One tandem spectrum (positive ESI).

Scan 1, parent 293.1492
Dominant (60-100%): [293.1503 [precursor]]
Minor (5-25%): [275.1392 [C15H19N2O3+ (H2O lost)]]
Trace (0-5%): [276.1215, 275.1750, 275.1033, 265.1556 [C14H21N2O3+ (CO lost)], 263.1390 [C14H19N2O3+ (CH2O lost)], 258.1127 [C15H16NO3+ (H2O + NH3 lost)], 257.1284 [C15H17N2O2+ (2 H2O lost)], 249.1241 [C13H17N2O3+ (C2H4O lost)], 248.1292 [C14H18NO3+ (CH3NO lost)], 247.1443 [C14H19N2O2+ (CH2O2 lost)], 247.1084 [C13H15N2O3+ (C2H6O lost)], 231.1494 [C14H19N2O+ (CH2O3 lost)], 231.1130 [C13H15N2O2+ (C2H6O2 lost)], 230.1181 [C14H16NO2+ (CH5NO2 lost)], 154.0860 [C8H12NO2+], 136.0757 [C8H10NO+], 135.0912 [C8H11N2+], 124.0760 [C7H10NO+], 108.0810 [C7H10N+], 83.0497 [C5H7O+]]
Result: Ion C15H21N2O4+, likely [M+H]+ of C15H20N2O4; structure open. RT 144 s.

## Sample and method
Source given for the study: environmental samples
Mass spectrometer: Q Exactive
Dose: 0 ng
Setting: coastal seawater pier
Time: 20 h
Material: seawater extracted on PPL resin
Storage ph: 7
Treatment: xenobiotic mix spike
Data set: Ocean Xenobiotoc PPL Extraction Efficiency Experiment
